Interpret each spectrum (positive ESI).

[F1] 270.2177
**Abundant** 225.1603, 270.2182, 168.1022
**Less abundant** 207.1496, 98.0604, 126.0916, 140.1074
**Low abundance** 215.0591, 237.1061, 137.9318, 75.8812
C14H28N3O2+; most likely C14H27N3O2 as [M+H]+. No structure assigned. Eluted at 928 s.
Annotated peaks: m/z 98.0604 C5H8NO+; m/z 126.0916 C7H12NO+; m/z 140.1074 C8H14NO+; m/z 168.1022 C9H14NO2+; m/z 207.1496 C12H19N2O+; m/z 225.1603 C12H21N2O2+; m/z 270.2182 C14H28N3O2+ precursor

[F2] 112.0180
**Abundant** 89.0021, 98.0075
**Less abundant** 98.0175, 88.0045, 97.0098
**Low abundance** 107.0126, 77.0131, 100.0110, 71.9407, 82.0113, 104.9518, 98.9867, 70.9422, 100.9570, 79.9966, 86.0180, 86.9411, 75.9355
Not annotated. Eluted at 930 s.

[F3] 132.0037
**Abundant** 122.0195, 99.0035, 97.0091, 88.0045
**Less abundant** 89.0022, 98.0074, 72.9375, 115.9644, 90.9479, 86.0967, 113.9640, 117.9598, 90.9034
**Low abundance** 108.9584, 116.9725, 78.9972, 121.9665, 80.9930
Unknown. Eluted at 935 s.

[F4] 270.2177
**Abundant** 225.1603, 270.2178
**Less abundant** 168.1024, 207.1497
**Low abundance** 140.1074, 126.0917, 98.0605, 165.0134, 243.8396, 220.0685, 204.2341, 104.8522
C14H28N3O2+; most likely C14H27N3O2 as [M+H]+. No structure assigned. Eluted at 875 s.
Annotated peaks: m/z 126.0917 C7H12NO+; m/z 140.1074 C8H14NO+; m/z 168.1024 C9H14NO2+; m/z 207.1497 C12H19N2O+; m/z 225.1603 C12H21N2O2+; m/z 270.2178 C14H28N3O2+ precursor

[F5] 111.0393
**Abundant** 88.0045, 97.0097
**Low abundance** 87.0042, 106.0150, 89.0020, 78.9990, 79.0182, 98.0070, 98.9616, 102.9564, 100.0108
No annotation. Eluted at 931 s.

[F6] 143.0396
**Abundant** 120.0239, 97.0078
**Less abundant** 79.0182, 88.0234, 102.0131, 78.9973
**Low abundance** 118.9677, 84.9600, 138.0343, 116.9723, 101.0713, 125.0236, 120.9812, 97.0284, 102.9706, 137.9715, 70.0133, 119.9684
No annotation. Eluted at 938 s.

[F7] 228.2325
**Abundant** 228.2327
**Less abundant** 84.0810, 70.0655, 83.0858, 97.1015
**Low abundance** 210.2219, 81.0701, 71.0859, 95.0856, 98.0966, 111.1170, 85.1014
C14H30NO+; most likely C14H29NO as [M+H]+. No structure assigned. Eluted at 845 s.
Annotated peaks: m/z 70.0655 C4H8N+; m/z 71.0859 C5H11+; m/z 81.0701 C6H9+; m/z 83.0858 C6H11+; m/z 84.0810 C5H10N+; m/z 85.1014 C6H13+; m/z 95.0856 C7H11+; m/z 97.1015 C7H13+; m/z 98.0966 C6H12N+; m/z 111.1170 C8H15+; m/z 210.2219 C14H28N+; m/z 228.2327 C14H30NO+ precursor
Ranked candidates for C14H29NO [M+H]+: 15% N-tetradecylidenehydroxylamine, CCCCCCCCCCCCCC=NO; 85% not listed

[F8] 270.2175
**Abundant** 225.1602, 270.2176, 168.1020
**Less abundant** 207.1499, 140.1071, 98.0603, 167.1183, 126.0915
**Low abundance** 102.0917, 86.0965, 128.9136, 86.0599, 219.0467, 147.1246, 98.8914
C14H28N3O2+; most likely C14H27N3O2 as [M+H]+. No structure assigned. Eluted at 865 s.
Annotated peaks: m/z 98.0603 C5H8NO+; m/z 126.0915 C7H12NO+; m/z 140.1071 C8H14NO+; m/z 167.1183 C9H15N2O+; m/z 168.1020 C9H14NO2+; m/z 207.1499 C12H19N2O+; m/z 225.1602 C12H21N2O2+; m/z 270.2176 C14H28N3O2+ precursor

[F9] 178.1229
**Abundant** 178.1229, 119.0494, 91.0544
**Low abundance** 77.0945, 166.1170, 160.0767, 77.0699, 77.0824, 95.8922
Composition C11H16NO+; not identified further. Eluted at 908 s.
Annotated peaks: m/z 91.0544 C7H7+; m/z 119.0494 C8H7O+; m/z 178.1229 C11H16NO+ precursor

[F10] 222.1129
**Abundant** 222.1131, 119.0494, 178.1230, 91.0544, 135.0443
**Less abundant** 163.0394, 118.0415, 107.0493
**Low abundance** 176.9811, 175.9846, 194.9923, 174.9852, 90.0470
Composition C12H16NO3+; not identified further. Eluted at 943 s.
Annotated peaks: m/z 91.0544 C7H7+; m/z 107.0493 C7H7O+; m/z 118.0415 C8H6O+•; m/z 119.0494 C8H7O+; m/z 135.0443 C8H7O2+; m/z 163.0394 C9H7O3+; m/z 178.1230 C11H16NO+; m/z 222.1131 C12H16NO3+ precursor

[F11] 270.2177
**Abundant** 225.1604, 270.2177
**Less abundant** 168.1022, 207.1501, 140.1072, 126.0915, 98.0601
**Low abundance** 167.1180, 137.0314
C14H28N3O2+; most likely C14H27N3O2 as [M+H]+. No structure assigned. Eluted at 901 s.
Annotated peaks: m/z 98.0601 C5H8NO+; m/z 126.0915 C7H12NO+; m/z 140.1072 C8H14NO+; m/z 168.1022 C9H14NO2+; m/z 207.1501 C12H19N2O+; m/z 225.1604 C12H21N2O2+; m/z 270.2177 C14H28N3O2+ precursor

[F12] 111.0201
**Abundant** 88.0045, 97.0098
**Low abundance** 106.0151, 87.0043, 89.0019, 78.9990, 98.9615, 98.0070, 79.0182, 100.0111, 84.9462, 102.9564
Unassigned. Eluted at 930 s.

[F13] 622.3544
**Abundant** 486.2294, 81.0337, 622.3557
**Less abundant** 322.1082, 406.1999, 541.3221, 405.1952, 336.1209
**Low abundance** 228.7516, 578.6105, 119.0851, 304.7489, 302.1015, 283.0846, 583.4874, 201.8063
Not annotated. Eluted at 890 s.

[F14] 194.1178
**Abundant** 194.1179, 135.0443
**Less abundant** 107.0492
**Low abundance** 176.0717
Composition C11H16NO2+; not identified further. Eluted at 922 s.
Annotated peaks: m/z 107.0492 C7H7O+; m/z 135.0443 C8H7O2+; m/z 194.1179 C11H16NO2+ precursor

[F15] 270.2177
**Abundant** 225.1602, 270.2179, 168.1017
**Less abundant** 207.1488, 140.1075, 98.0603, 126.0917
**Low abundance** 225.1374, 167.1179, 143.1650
C14H28N3O2+; most likely C14H27N3O2 as [M+H]+. No structure assigned. Eluted at 884 s.
Annotated peaks: m/z 98.0603 C5H8NO+; m/z 126.0917 C7H12NO+; m/z 140.1075 C8H14NO+; m/z 168.1017 C9H14NO2+; m/z 207.1488 C12H19N2O+; m/z 225.1602 C12H21N2O2+; m/z 270.2179 C14H28N3O2+ precursor

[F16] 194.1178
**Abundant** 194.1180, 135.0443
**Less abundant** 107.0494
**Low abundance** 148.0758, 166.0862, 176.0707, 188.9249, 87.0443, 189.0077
Composition C11H16NO2+; not identified further. Eluted at 935 s.
Annotated peaks: m/z 107.0494 C7H7O+; m/z 135.0443 C8H7O2+; m/z 194.1180 C11H16NO2+ precursor

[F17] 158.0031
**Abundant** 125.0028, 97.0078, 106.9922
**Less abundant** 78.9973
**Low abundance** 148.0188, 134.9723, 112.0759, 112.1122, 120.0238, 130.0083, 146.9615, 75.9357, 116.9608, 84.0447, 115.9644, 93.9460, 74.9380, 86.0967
No annotation. Eluted at 932 s.

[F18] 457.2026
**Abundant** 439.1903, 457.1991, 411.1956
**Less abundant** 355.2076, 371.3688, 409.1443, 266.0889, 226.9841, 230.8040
Not annotated. Eluted at 884 s.

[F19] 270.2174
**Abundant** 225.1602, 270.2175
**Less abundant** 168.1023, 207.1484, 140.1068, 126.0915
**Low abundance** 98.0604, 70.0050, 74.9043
C14H28N3O2+; most likely C14H27N3O2 as [M+H]+. No structure assigned. Eluted at 892 s.
Annotated peaks: m/z 98.0604 C5H8NO+; m/z 126.0915 C7H12NO+; m/z 140.1068 C8H14NO+; m/z 168.1023 C9H14NO2+; m/z 225.1602 C12H21N2O2+; m/z 270.2175 C14H28N3O2+ precursor

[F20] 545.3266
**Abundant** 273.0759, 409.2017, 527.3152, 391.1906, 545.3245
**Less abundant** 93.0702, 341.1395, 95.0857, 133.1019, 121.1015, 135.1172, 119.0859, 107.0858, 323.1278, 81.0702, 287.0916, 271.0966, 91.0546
Best ion formula, uncertain: C35H45O5+. Eluted at 867 s.
Annotated peaks: m/z 81.0702 C6H9+; m/z 91.0546 C7H7+; m/z 93.0702 C7H9+; m/z 95.0857 C7H11+; m/z 107.0858 C8H11+; m/z 119.0859 C9H11+; m/z 121.1015 C9H13+; m/z 133.1019 C10H13+; m/z 135.1172 C10H15+; m/z 271.0966 C16H15O4+; m/z 273.0759 C15H13O5+; m/z 287.0916 C16H15O5+; m/z 323.1278 C20H19O4+; m/z 341.1395 C20H21O5+; m/z 391.1906 C25H27O4+; m/z 409.2017 C25H29O5+; m/z 527.3152 C35H43O4+; m/z 545.3245 C35H45O5+ precursor

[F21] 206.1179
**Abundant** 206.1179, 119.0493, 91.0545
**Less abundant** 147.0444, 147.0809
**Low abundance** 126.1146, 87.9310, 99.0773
Composition C12H16NO2+; not identified further. Eluted at 928 s.
Annotated peaks: m/z 91.0545 C7H7+; m/z 119.0493 C8H7O+; m/z 147.0444 C9H7O2+; m/z 147.0809 C10H11O+; m/z 206.1179 C12H16NO2+ precursor

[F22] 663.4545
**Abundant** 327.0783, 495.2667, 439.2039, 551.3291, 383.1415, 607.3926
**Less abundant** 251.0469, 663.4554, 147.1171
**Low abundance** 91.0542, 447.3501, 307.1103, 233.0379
Unknown. Eluted at 874 s.

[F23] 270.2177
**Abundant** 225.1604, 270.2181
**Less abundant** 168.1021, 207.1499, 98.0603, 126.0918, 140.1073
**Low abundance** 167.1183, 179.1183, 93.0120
C14H28N3O2+; most likely C14H27N3O2 as [M+H]+. No structure assigned. Eluted at 910 s.
Annotated peaks: m/z 98.0603 C5H8NO+; m/z 126.0918 C7H12NO+; m/z 140.1073 C8H14NO+; m/z 167.1183 C9H15N2O+; m/z 168.1021 C9H14NO2+; m/z 207.1499 C12H19N2O+; m/z 225.1604 C12H21N2O2+; m/z 270.2181 C14H28N3O2+ precursor

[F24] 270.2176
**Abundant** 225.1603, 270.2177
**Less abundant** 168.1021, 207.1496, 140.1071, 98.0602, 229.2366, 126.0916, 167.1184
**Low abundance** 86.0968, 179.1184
C14H28N3O2+; most likely C14H27N3O2 as [M+H]+. No structure assigned. Eluted at 856 s.
Annotated peaks: m/z 98.0602 C5H8NO+; m/z 126.0916 C7H12NO+; m/z 140.1071 C8H14NO+; m/z 167.1184 C9H15N2O+; m/z 168.1021 C9H14NO2+; m/z 207.1496 C12H19N2O+; m/z 225.1603 C12H21N2O2+; m/z 270.2177 C14H28N3O2+ precursor

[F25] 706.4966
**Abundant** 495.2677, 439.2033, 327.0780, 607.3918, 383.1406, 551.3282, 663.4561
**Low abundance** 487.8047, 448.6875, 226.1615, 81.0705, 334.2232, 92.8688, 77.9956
No confident match or formula. Eluted at 866 s.

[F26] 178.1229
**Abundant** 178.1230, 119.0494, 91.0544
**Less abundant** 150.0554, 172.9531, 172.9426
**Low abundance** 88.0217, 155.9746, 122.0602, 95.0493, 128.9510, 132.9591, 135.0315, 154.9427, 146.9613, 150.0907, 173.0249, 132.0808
Composition C11H16NO+; not identified further. Eluted at 937 s.
Annotated peaks: m/z 91.0544 C7H7+; m/z 95.0493 C6H7O+; m/z 119.0494 C8H7O+; m/z 122.0602 C7H8NO+; m/z 178.1230 C11H16NO+ precursor
Ranked candidates for C11H16NO [M]+: 12% [(E)-2-(4-hydroxyphenyl)ethenyl]-trimethylazanium, C[N+](C)(C)C=Cc1ccc(O)cc1; 10% trimethyl(phenacyl)azanium, C[N+](C)(C)CC(=O)c1ccccc1; 6% trimethyl-(4-methylbenzoyl)azanium, Cc1ccc(C(=O)[N+](C)(C)C)cc1; 5% (2-formylphenyl)methyl-trimethylazanium, C[N+](C)(C)Cc1ccccc1C=O; 67% not listed

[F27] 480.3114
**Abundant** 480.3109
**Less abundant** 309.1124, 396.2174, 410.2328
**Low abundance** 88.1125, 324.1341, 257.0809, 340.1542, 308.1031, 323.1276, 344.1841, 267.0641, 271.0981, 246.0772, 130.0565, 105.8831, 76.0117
Not annotated. Eluted at 883 s.

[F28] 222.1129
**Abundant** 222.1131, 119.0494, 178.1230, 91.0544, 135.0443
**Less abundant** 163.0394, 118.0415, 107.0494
Composition C12H16NO3+; not identified further. Eluted at 934 s.
Annotated peaks: m/z 91.0544 C7H7+; m/z 107.0494 C7H7O+; m/z 118.0415 C8H6O+•; m/z 119.0494 C8H7O+; m/z 135.0443 C8H7O2+; m/z 163.0394 C9H7O3+; m/z 178.1230 C11H16NO+; m/z 222.1131 C12H16NO3+ precursor

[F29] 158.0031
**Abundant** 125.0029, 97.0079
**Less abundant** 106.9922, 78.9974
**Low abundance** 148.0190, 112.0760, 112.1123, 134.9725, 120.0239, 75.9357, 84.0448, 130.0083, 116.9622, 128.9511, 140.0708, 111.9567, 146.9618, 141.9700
Unassigned. Eluted at 943 s.

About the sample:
Organism listed for the study: Solanum lycopersicum
Mass spectrometer: Q Exactive
Sample: material: soil; method: Scherzo column, positive ESI, Q Exactive; extract: methanol-water (1:1)
Data set: Tomato Endophyte Positive Mode
